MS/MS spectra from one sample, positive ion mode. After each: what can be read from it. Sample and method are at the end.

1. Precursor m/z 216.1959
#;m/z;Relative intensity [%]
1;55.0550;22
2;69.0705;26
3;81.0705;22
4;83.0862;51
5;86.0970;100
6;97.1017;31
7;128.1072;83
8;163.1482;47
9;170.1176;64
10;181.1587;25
The ion is C12H26NO2+. Observed at 6.1 min.
Peak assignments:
- 55.0550 C4H7+
- 69.0705 C5H9+
- 81.0705 C6H9+
- 83.0862 C6H11+
- 97.1017 C7H13+
- 163.1482 C12H19+ (loss of 2 H2O + NH3)
- 181.1587 C12H21O+ (loss of H2O + NH3)

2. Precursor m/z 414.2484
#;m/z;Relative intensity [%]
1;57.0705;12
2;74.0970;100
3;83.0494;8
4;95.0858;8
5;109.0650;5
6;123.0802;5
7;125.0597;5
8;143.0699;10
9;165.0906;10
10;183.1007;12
The ion is C21H36NO7+. Observed at 6.3 min.
Peak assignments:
- 57.0705 C4H9+
- 74.0970 C4H12N+
- 83.0494 C5H7O+
- 95.0858 C7H11+
- 109.0650 C7H9O+
- 123.0802 C8H11O+
- 125.0597 C7H9O2+
- 143.0699 C7H11O3+

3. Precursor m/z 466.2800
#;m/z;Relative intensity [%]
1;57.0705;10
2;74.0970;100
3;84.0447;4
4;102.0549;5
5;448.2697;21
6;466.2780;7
Tentative composition C25H40NO7+. Observed at 6.3 min.
Peak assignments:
- 57.0705 C4H9+
- 74.0970 C4H12N+
- 84.0447 C4H6NO+
- 102.0549 C4H8NO2+
- 448.2697 C25H38NO6+ (loss of H2O)
- 466.2780 C25H40NO7+ precursor

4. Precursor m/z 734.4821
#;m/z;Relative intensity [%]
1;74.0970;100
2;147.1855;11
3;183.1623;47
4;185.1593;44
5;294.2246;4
Not annotated. Observed at 6.5 min.

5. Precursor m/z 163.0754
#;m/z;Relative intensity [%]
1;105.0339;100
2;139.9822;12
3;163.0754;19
The ion is C10H11O2+. Observed at 6.6 min.
Peak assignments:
- 105.0339 C7H5O+ (loss of C3H6O)
- 163.0754 C10H11O2+ precursor
Chance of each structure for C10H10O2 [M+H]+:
- Allyl benzoate, C=CCOC(=O)c1ccccc1, p=0.48
- Benzoylacetone, CC(=O)CC(=O)c1ccccc1, p=0.17
- not listed, p=0.35

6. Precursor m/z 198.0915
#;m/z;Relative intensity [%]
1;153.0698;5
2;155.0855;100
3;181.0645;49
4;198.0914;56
The ion is C13H12NO+. Observed at 6.6 min.
Peak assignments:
- 153.0698 C12H9+ (loss of CH3NO)
- 155.0855 C12H11+ (loss of HNCO)
- 181.0645 C13H9O+ (loss of NH3)
- 198.0914 C13H12NO+ precursor

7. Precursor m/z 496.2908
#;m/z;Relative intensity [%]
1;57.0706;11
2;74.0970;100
No confident match or formula. Observed at 6.7 min.

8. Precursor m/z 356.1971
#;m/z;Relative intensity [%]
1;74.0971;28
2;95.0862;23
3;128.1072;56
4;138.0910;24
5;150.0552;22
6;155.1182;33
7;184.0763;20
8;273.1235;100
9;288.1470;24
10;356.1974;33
Tentative composition C20H26N3O3+. Observed at 6.9 min.
Peak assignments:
- 74.0971 C4H12N+
- 95.0862 C7H11+
- 128.1072 C7H14NO+
- 138.0910 C8H12NO+
- 150.0552 C8H8NO2+
- 155.1182 C8H15N2O+
- 184.0763 C12H10NO+
- 273.1235 C15H17N2O3+ (loss of C5H9N)
- 288.1470 C16H20N2O3+•
- 356.1974 C20H26N3O3+ precursor

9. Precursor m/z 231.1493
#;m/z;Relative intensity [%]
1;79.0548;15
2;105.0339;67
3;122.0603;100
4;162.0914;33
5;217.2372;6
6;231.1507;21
Likely formula C14H18N2O ([M+H]+, ion C14H19N2O+). Observed at 6.9 min.
Peak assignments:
- 79.0548 C6H7+
- 105.0339 C7H5O+
- 122.0603 C7H8NO+
- 162.0914 C10H12NO+ (loss of C4H7N)
- 231.1507 C14H19N2O+ precursor

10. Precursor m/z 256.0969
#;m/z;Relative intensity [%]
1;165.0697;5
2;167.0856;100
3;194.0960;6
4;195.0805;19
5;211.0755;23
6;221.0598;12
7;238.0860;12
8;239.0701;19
The ion is C15H14NO3+. Observed at 7.0 min.
Peak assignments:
- 165.0697 C13H9+ (loss of C2H5NO3)
- 167.0856 C13H11+ (loss of C2H3NO3)
- 195.0805 C14H11O+ (loss of CH3NO2)
- 211.0755 C14H11O2+ (loss of CH3NO)
- 221.0598 C15H9O2+ (loss of H2O + NH3)

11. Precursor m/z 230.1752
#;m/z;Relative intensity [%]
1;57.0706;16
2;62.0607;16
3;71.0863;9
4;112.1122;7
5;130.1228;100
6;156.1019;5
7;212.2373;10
C12H23NO3, [M+H]+: Icaridin or an isomer (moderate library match). CCC(C)OC(=O)N1CCCCC1CCO. Observed at 7.0 min.
Peak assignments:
- 112.1122 C7H14N+
- 130.1228 C7H16NO+
- 156.1019 C8H14NO2+ (loss of C4H10O)

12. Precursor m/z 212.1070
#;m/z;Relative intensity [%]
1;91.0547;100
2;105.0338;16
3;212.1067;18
The ion is C14H14NO+. Observed at 7.1 min.
Peak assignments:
- 91.0547 C7H7+
- 105.0338 C7H5O+
- 212.1067 C14H14NO+ precursor

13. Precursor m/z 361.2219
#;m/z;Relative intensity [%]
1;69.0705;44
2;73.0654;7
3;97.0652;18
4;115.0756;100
Likely formula C18H32O7 ([M+H]+, ion C18H33O7+). Observed at 7.1 min.
Peak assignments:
- 69.0705 C5H9+
- 73.0654 C4H9O+
- 97.0652 C6H9O+
- 115.0756 C6H11O2+
Chance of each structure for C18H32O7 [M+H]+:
- 6-[6-(6-hydroxyhexanoyloxy)hexanoyloxy]hexanoic acid, O=C(O)CCCCCOC(=O)CCCCCOC(=O)CCCCCO, p=0.16
- CCCC(O)CC(=O)OC(CCC)CC(=O)OC(CCC)CC(=O)O (in silico), p=0.05
- not listed, p=0.79

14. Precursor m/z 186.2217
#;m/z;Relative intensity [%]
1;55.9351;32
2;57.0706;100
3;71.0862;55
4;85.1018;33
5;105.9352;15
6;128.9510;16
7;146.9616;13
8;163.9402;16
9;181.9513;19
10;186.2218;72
The ion is C12H28N+. Likely class: Organonitrogen compounds. Observed at 7.3 min.
Peak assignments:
- 57.0706 C4H9+
- 71.0862 C5H11+
- 85.1018 C6H13+
- 186.2218 C12H28N+ precursor

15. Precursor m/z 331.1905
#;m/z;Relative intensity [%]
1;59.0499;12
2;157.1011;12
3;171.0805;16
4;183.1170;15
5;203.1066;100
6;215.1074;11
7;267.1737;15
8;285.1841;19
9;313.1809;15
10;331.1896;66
The ion is C20H27O4+. Observed at 7.4 min.
Peak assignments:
- 59.0499 C3H7O+
- 157.1011 C12H13+
- 171.0805 C12H11O+
- 183.1170 C14H15+
- 203.1066 C13H15O2+
- 215.1074 C14H15O2+
- 313.1809 C20H25O3+ (loss of H2O)
- 331.1896 C20H27O4+ precursor

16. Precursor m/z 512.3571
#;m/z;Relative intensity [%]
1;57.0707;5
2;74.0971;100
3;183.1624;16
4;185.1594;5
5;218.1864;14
Not annotated. Observed at 7.6 min.

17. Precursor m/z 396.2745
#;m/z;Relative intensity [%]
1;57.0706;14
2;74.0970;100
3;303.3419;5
The ion is C22H38NO5+. Observed at 7.6 min.
Peak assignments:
- 57.0706 C4H9+
- 74.0970 C4H12N+

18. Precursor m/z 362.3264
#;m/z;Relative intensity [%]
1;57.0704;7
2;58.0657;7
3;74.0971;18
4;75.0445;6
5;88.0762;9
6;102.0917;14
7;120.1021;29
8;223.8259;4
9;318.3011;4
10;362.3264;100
The ion is C20H44NO4+. Observed at 7.8 min.
Peak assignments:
- 57.0704 C4H9+
- 58.0657 C3H8N+
- 74.0971 C4H12N+
- 75.0445 C3H7O2+
- 88.0762 C4H10NO+
- 102.0917 C5H12NO+
- 120.1021 C5H14NO2+
- 318.3011 C18H40NO3+ (loss of C2H4O)
- 362.3264 C20H44NO4+ precursor

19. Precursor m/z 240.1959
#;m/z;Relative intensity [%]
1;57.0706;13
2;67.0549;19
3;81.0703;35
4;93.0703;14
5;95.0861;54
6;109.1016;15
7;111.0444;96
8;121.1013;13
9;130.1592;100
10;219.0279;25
The ion is C14H26NO2+. Observed at 7.9 min.
Peak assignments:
- 57.0706 C4H9+
- 67.0549 C5H7+
- 81.0703 C6H9+
- 93.0703 C7H9+
- 95.0861 C7H11+
- 109.1016 C8H13+
- 111.0444 C6H7O2+
- 121.1013 C9H13+

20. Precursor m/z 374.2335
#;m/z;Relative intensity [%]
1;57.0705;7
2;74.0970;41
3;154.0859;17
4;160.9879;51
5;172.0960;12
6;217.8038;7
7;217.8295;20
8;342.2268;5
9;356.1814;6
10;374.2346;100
The ion is C17H37NNaO4S+. This ion alone may not settle the call. Observed at 8.1 min.
Peak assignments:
- 57.0705 C4H9+
- 74.0970 C4H12N+
- 154.0859 C8H12NO2+
- 160.9879 C3H6NaO4S+
- 172.0960 C6H15NNaO3+
- 374.2346 C17H37NNaO4S+ precursor

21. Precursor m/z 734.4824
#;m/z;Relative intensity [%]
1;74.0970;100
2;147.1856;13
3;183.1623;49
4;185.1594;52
Unassigned. Observed at 8.1 min.

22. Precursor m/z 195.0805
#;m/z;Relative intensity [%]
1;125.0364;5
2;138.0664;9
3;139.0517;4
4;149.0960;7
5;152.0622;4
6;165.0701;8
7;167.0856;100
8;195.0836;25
The ion is C14H11O+. Observed at 8.5 min.
Peak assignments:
- 165.0701 C13H9+ (loss of CH2O)
- 167.0856 C13H11+ (loss of CO)

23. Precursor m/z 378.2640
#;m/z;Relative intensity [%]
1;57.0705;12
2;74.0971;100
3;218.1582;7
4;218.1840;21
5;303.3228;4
The ion is C22H36NO4+. Observed at 8.5 min.
Peak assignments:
- 57.0705 C4H9+
- 74.0971 C4H12N+

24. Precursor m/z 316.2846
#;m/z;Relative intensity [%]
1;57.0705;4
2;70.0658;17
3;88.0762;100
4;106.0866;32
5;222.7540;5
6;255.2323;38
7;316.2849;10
Likely formula C18H37NO3 ([M+H]+, ion C18H38NO3+). Observed at 8.6 min.
Peak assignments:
- 57.0705 C4H9+
- 70.0658 C4H8N+
- 88.0762 C4H10NO+
- 106.0866 C4H12NO2+
- 255.2323 C16H31O2+ (loss of C2H7NO)
- 316.2849 C18H38NO3+ precursor
Chance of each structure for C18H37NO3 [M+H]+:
- N,N-bis(2-hydroxyethyl)tetradecanamide, CCCCCCCCCCCCCC(=O)N(CCO)CCO, p=0.58
- not listed, p=0.42

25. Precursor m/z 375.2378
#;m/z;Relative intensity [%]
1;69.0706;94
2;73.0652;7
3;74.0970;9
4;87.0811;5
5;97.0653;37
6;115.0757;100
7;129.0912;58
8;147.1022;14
Tentative composition C19H35O7+. Observed at 8.6 min.
Peak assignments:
- 69.0706 C5H9+
- 73.0652 C4H9O+
- 87.0811 C5H11O+
- 97.0653 C6H9O+
- 115.0757 C6H11O2+
- 129.0912 C7H13O2+
- 147.1022 C7H15O3+

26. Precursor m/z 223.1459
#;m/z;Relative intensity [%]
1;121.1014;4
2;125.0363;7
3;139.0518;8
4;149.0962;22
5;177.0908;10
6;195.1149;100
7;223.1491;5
Likely formula C10H23O3P ([M+H]+, ion C10H24O3P+). Observed at 8.7 min.
Peak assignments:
- 121.1014 C9H13+
- 125.0363 C3H10O3P+ (loss of C7H14)
- 139.0518 C4H12O3P+ (loss of C6H12)
- 195.1149 C8H20O3P+ (loss of C2H4)
- 223.1491 C10H24O3P+ precursor
Chance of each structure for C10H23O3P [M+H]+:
- ethoxy(octyl)phosphinic acid, CCCCCCCCP(=O)(O)OCC, p=0.34
- not listed, p=0.66

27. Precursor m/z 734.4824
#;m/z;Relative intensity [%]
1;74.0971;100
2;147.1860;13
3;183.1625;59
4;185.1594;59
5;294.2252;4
Not annotated. Observed at 8.7 min.

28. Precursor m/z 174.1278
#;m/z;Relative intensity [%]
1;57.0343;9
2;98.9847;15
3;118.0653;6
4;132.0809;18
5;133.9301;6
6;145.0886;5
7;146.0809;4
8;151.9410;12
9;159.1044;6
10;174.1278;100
The ion is C12H16N+. Observed at 8.8 min.
Peak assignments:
- 118.0653 C8H8N+ (loss of C4H8)
- 132.0809 C9H10N+ (loss of C3H6)
- 145.0886 C10H11N+•
- 159.1044 C11H13N+•
- 174.1278 C12H16N+ precursor
Chance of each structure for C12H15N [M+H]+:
- 2,2,4-Trimethyl-1,2-dihydroquinoline, CC1=CC(C)(C)Nc2ccccc21, p=0.36
- not listed, p=0.64

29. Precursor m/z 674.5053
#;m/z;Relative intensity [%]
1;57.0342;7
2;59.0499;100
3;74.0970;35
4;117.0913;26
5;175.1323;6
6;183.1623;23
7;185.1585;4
The ion is C33H72NO12+. Observed at 8.8 min.
Peak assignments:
- 57.0342 C3H5O+
- 59.0499 C3H7O+
- 117.0913 C6H13O2+

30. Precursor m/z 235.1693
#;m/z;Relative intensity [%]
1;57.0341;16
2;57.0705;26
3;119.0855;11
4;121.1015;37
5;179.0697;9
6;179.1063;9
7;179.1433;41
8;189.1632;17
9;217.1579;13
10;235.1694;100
The ion is C15H23O2+. Observed at 8.9 min.
Peak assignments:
- 57.0341 C3H5O+
- 57.0705 C4H9+
- 119.0855 C9H11+
- 121.1015 C9H13+
- 179.1063 C11H15O2+ (loss of C4H8)
- 179.1433 C12H19O+ (loss of C3H4O)
- 235.1694 C15H23O2+ precursor

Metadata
Source given for the study: environmental samples
Instrument: Q Exactive
Preparation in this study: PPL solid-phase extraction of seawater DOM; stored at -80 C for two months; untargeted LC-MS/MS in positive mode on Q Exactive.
Setting: CTD cast seawater
Method: LC-MS/MS positive mode, Q Exactive
Material: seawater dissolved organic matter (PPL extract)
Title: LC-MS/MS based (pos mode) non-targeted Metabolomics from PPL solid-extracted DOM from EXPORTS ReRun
